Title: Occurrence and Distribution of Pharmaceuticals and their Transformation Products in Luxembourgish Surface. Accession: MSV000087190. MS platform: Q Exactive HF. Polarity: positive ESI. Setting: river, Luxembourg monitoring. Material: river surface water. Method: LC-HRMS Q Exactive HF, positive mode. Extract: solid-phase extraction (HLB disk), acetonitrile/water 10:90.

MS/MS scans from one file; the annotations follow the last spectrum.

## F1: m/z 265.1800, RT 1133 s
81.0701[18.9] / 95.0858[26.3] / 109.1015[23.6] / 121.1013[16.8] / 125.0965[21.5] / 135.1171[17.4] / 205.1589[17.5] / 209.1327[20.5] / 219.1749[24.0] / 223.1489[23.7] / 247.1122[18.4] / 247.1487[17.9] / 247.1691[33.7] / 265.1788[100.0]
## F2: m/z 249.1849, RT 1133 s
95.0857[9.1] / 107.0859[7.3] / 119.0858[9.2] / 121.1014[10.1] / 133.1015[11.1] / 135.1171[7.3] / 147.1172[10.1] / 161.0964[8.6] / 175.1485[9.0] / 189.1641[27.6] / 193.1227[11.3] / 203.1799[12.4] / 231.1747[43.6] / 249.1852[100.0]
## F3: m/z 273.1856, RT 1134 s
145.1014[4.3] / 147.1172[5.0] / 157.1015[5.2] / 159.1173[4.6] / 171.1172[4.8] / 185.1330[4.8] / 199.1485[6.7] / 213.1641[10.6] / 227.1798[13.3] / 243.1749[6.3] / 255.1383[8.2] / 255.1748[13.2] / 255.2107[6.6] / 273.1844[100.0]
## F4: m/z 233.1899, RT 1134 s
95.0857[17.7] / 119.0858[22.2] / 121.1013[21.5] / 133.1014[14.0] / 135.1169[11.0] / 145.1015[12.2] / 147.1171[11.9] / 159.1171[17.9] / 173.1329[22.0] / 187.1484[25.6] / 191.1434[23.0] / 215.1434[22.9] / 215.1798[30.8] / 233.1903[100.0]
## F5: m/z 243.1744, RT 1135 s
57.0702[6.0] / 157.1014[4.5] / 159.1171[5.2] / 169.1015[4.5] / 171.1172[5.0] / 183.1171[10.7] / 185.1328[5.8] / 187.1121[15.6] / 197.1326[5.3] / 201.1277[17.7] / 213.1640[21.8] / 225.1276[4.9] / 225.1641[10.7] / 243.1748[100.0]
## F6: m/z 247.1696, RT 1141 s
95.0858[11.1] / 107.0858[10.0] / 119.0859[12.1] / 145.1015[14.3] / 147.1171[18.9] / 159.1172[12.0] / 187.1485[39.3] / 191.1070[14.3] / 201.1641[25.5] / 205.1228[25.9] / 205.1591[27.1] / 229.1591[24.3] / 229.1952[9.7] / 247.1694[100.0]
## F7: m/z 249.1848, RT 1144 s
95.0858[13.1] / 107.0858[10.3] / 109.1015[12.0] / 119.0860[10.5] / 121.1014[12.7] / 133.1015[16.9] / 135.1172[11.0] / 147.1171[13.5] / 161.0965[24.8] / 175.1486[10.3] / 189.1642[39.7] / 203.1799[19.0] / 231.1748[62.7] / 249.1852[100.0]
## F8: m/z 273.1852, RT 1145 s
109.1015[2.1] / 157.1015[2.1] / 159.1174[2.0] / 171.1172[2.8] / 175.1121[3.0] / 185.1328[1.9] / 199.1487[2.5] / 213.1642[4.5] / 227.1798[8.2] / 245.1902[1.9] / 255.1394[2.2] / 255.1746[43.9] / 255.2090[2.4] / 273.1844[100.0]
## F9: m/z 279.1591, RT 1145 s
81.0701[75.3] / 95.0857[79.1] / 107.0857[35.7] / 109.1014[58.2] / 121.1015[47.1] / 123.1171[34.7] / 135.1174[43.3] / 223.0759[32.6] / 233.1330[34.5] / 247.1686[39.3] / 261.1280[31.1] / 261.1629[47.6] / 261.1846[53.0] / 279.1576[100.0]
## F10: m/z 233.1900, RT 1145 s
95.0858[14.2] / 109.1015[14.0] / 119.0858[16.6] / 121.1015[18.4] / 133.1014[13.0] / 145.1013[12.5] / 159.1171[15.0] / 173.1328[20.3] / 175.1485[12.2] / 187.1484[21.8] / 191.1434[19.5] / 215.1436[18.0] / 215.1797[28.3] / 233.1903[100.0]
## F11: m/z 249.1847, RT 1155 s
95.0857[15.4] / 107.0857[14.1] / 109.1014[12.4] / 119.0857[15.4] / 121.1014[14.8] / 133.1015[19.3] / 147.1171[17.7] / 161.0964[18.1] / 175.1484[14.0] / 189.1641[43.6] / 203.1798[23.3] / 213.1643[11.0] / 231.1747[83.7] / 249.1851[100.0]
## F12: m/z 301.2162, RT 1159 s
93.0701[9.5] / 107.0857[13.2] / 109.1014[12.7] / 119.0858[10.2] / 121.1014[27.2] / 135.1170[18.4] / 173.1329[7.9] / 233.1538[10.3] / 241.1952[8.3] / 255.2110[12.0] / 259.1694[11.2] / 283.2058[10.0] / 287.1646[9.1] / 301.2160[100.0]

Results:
F1 (265.1800): Composition C16H25O3+; not identified further.
Peaks: 81.0701 C6H9+; 95.0858 C7H11+; 109.1015 C8H13+; 121.1013 C9H13+; 125.0965 C8H13O+; 135.1171 C10H15+; 205.1589 C14H21O+ loss of C2H4O2; 219.1749 C15H23O+ loss of CH2O2; 247.1691 C16H23O2+ loss of H2O; 265.1788 precursor
F2 (249.1849): Composition C16H25O2+; not identified further.
Peaks: 95.0857 C7H11+; 107.0859 C8H11+; 119.0858 C9H11+; 121.1014 C9H13+; 133.1015 C10H13+; 135.1171 C10H15+; 147.1172 C11H15+; 161.0964 C11H13O+ loss of C5H12O; 175.1485 C13H19+ loss of C3H6O2; 189.1641 C14H21+ loss of C2H4O2; 193.1227 C12H17O2+ loss of C4H8; 203.1799 C15H23+ loss of CH2O2; 231.1747 C16H23O+ loss of H2O; 249.1852 precursor
F3 (273.1856): Ion formula probably C18H25O2+.
Peaks: 145.1014 C11H13+; 147.1172 C11H15+; 157.1015 C12H13+; 159.1173 C12H15+; 171.1172 C13H15+; 185.1330 C14H17+ loss of C4H8O2; 199.1485 C15H19+ loss of C3H6O2; 213.1641 C16H21+ loss of C2H4O2; 227.1798 C17H23+ loss of CH2O2; 243.1749 C17H23O+ loss of CH2O; 255.1748 C18H23O+ loss of H2O; 273.1844 precursor
F4 (233.1899): Composition C16H25O+; not identified further.
Peaks: 95.0857 C7H11+; 119.0858 C9H11+; 121.1013 C9H13+; 133.1014 C10H13+; 135.1169 C10H15+ loss of C6H10O; 145.1015 C11H13+ loss of C5H12O; 147.1171 C11H15+ loss of C5H10O; 159.1171 C12H15+ loss of C4H10O; 173.1329 C13H17+ loss of C3H8O; 187.1484 C14H19+ loss of C2H6O; 191.1434 C13H19O+ loss of C3H6; 215.1798 C16H23+ loss of H2O; 233.1903 precursor
F5 (243.1744): Composition C17H23O+; not identified further.
Peaks: 57.0702 C4H9+; 157.1014 C12H13+ loss of C5H10O; 159.1171 C12H15+ loss of C5H8O; 169.1015 C13H13+ loss of C4H10O; 171.1172 C13H15+ loss of C4H8O; 183.1171 C14H15+ loss of C3H8O; 185.1328 C14H17+ loss of C3H6O; 187.1121 C13H15O+ loss of C4H8; 197.1326 C15H17+ loss of C2H6O; 201.1277 C14H17O+ loss of C3H6; 213.1640 C16H21+ loss of CH2O; 225.1641 C17H21+ loss of H2O; 243.1748 precursor
F6 (247.1696): Composition C16H23O2+; not identified further.
Peaks: 95.0858 C7H11+; 107.0858 C8H11+; 119.0859 C9H11+; 145.1015 C11H13+; 147.1171 C11H15+; 159.1172 C12H15+ loss of C4H8O2; 187.1485 C14H19+ loss of C2H4O2; 191.1070 C12H15O2+ loss of C4H8; 201.1641 C15H21+ loss of CH2O2; 205.1228 C13H17O2+ loss of C3H6; 205.1591 C14H21O+ loss of C2H2O; 229.1591 C16H21O+ loss of H2O; 247.1694 precursor
F7 (249.1848): Composition C16H25O2+; not identified further.
Peaks: 95.0858 C7H11+; 107.0858 C8H11+; 109.1015 C8H13+; 119.0860 C9H11+; 121.1014 C9H13+; 133.1015 C10H13+; 135.1172 C10H15+; 147.1171 C11H15+; 161.0965 C11H13O+ loss of C5H12O; 175.1486 C13H19+ loss of C3H6O2; 189.1642 C14H21+ loss of C2H4O2; 203.1799 C15H23+ loss of CH2O2; 231.1748 C16H23O+ loss of H2O; 249.1852 precursor
F8 (273.1852): Composition C18H25O2+; not identified further.
Peaks: 109.1015 C8H13+; 157.1015 C12H13+; 159.1174 C12H15+; 171.1172 C13H15+; 175.1121 C12H15O+ loss of C6H10O; 185.1328 C14H17+ loss of C4H8O2; 199.1487 C15H19+ loss of C3H6O2; 213.1642 C16H21+ loss of C2H4O2; 227.1798 C17H23+ loss of CH2O2; 245.1902 C17H25O+ loss of CO; 255.1746 C18H23O+ loss of H2O; 273.1844 precursor
F9 (279.1591): Composition C16H23O4+; not identified further.
Peaks: 81.0701 C6H9+; 95.0857 C7H11+; 107.0857 C8H11+; 109.1014 C8H13+; 121.1015 C9H13+; 123.1171 C9H15+; 135.1174 C10H15+; 279.1576 precursor
F10 (233.1900): Composition C16H25O+; not identified further.
Peaks: 95.0858 C7H11+; 109.1015 C8H13+; 119.0858 C9H11+; 121.1015 C9H13+; 133.1014 C10H13+; 145.1013 C11H13+ loss of C5H12O; 159.1171 C12H15+ loss of C4H10O; 173.1328 C13H17+ loss of C3H8O; 175.1485 C13H19+ loss of C3H6O; 187.1484 C14H19+ loss of C2H6O; 191.1434 C13H19O+ loss of C3H6; 215.1797 C16H23+ loss of H2O; 233.1903 precursor
F11 (249.1847): Composition C16H25O2+; not identified further.
Peaks: 95.0857 C7H11+; 107.0857 C8H11+; 109.1014 C8H13+; 119.0857 C9H11+; 121.1014 C9H13+; 133.1015 C10H13+; 147.1171 C11H15+; 161.0964 C11H13O+ loss of C5H12O; 175.1484 C13H19+ loss of C3H6O2; 189.1641 C14H21+ loss of C2H4O2; 203.1798 C15H23+ loss of CH2O2; 213.1643 C16H21+ loss of 2 H2O; 231.1747 C16H23O+ loss of H2O; 249.1851 precursor
F12 (301.2162): Composition C20H29O2+; not identified further.
Peaks: 93.0701 C7H9+; 107.0857 C8H11+; 109.1014 C8H13+; 119.0858 C9H11+; 121.1014 C9H13+; 135.1170 C10H15+; 173.1329 C13H17+; 233.1538 C15H21O2+ loss of C5H8; 241.1952 C18H25+ loss of C2H4O2; 255.2110 C19H27+ loss of CH2O2; 259.1694 C17H23O2+ loss of C3H6; 283.2058 C20H27O+ loss of H2O; 301.2160 precursor
